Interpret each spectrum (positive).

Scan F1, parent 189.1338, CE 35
• 189.134/100 precursor
• 144.113/98 C6H14N3O+ loss of CH3NO
• 172.108/35 C7H14N3O2+ loss of NH3
• 130.086/34 C6H12NO2+ from *CCCCC(N)C(=O)O
• 84.081/32 C5H10N+
• 126.102/13 C6H12N3+ loss of CH5NO2
• 60.056/5
• 86.097/4 C5H12N+
• 128.952/2
• 155.081/2
Interpretation: Level 2: Homoarginine | C7H16N4O2 | [M+H]+ | C(CCC(N)C(=O)O)CNC(=N)N. Elutes at 834 s.

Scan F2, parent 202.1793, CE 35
• 202.179/100 precursor
• 102.092/33 C5H12NO+
• 62.061/6 C2H8NO+
• 110.866/2
Interpretation: Ion formula C11H24NO2+; adduct and structure open. Elutes at 866 s.
Candidates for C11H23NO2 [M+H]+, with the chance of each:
  4-Hydroxy-1-(2-hydroxyethyl)-2,2,6,6-tetramethylpiperidine, CC1(C)CC(O)CC(C)(C)N1CCO (24%)
  something else (76%)

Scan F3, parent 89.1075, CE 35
• 72.081/100 C4H10N+ loss of NH3
• 72.045/3
• 78.999/1
Interpretation: Ion formula C4H13N2+; adduct and structure open. Elutes at 880 s.
Candidates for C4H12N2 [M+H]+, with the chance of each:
  Putrescine, NCCCCN (14%)
  1,1-Dimethylethylenediamine, CN(C)CCN (4%)
  N-Ethylethylenediamine, CCNCCN (3%)
  something else (79%)

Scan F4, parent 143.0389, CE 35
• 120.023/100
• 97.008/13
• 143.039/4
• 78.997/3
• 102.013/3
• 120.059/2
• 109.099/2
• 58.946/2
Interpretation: No annotation. Elutes at 940 s.

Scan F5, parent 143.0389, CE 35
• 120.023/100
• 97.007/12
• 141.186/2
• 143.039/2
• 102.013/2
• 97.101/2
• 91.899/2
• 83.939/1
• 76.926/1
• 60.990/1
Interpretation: Unknown. Elutes at 996 s.

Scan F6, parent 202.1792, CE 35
• 202.179/100 precursor
• 102.091/36 C5H12NO+
• 62.060/8 C2H8NO+
• 78.053/2
Interpretation: Ion formula C11H24NO2+; adduct and structure open. Elutes at 1038 s.
Candidates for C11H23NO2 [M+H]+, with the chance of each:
  4-Hydroxy-1-(2-hydroxyethyl)-2,2,6,6-tetramethylpiperidine, CC1(C)CC(O)CC(C)(C)N1CCO (24%)
  something else (76%)

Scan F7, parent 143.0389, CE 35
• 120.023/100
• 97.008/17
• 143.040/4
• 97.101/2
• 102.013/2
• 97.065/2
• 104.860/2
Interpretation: No annotation. Elutes at 1058 s.

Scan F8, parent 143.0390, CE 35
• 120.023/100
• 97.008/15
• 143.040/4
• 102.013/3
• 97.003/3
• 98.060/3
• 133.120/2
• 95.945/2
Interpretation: Not annotated. Elutes at 1086 s.

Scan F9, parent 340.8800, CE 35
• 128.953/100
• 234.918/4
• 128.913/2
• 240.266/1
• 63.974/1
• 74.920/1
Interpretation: Not annotated. Elutes at 1089 s.

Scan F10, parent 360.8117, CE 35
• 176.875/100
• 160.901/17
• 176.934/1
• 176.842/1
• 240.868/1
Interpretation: No annotation. Elutes at 1130 s.

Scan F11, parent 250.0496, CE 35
• 160.966/100 C3H6KO3S+ loss of C4H11NO
• 250.050/81 precursor
• 174.167/2
• 82.923/2
Interpretation: Ion formula C7H17KNO4S+; adduct and structure open. This ion alone may not settle the call. Elutes at 1134 s.

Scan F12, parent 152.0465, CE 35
• 152.047/100 precursor
• 58.066/8 C3H8N+ loss of C3H3KO
• 59.073/8
• 83.908/4
Interpretation: Ion formula C6H11KNO+; adduct and structure open. This ion alone may not settle the call. Elutes at 1144 s.

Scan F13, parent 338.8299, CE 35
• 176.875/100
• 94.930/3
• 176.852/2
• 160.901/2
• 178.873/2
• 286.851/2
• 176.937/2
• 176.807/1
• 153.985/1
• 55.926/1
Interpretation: No annotation. Elutes at 1161 s.

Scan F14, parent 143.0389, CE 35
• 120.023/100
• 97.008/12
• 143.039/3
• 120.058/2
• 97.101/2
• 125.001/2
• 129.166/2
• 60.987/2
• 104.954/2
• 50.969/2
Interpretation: Unassigned. Elutes at 1171 s.

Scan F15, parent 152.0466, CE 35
• 152.047/100 precursor
• 58.066/7 C3H8N+ loss of C3H3KO
• 59.073/7
• 59.050/5 C3H7O+ loss of C3H4KN
• 72.007/4
Interpretation: Ion formula C6H11KNO+; adduct and structure open. This ion alone may not settle the call. Elutes at 1175 s.

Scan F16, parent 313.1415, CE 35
• 91.054/100 C7H7+
• 149.023/43 C8H5O3+
• 193.134/3
• 268.957/2
• 250.808/1
• 144.928/1
• 91.031/1
• 126.072/1
• 53.971/1
Interpretation: Ion formula C19H21O4+; adduct and structure open. Elutes at 1189 s.

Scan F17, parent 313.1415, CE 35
• 91.054/100 C7H7+
• 149.023/43 C8H5O3+
• 144.927/6
• 193.133/4
• 91.032/2
• 239.138/2
• 176.025/2
• 92.016/1
• 167.034/1
• 221.132/1
Interpretation: Ion formula C19H21O4+; adduct and structure open. Likely class: Benzene and substituted derivatives. Elutes at 1213 s.

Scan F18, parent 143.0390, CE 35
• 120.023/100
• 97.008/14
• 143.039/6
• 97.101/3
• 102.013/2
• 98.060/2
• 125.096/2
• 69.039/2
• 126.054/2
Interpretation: No annotation. Elutes at 1227 s.

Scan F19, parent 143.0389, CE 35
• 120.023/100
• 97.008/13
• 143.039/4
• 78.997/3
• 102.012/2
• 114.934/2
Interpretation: Unknown. Elutes at 1251 s.

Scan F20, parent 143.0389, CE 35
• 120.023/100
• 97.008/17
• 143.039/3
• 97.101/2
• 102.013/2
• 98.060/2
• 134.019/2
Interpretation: No confident match or formula. Elutes at 1276 s.

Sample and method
Species: Mus musculus
Acquired on: Thermo Q Exactive Orbitrap
Preparation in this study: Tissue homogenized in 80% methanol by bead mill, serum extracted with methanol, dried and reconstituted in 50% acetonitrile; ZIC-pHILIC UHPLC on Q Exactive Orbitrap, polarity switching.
Health: normal pregnancy (euglycemic)
Treatment: 13C-glucose infusion of dam for 3 hours
Material: fetal brain
Genotype: wild type dam
Time: embryonic day 18
Title: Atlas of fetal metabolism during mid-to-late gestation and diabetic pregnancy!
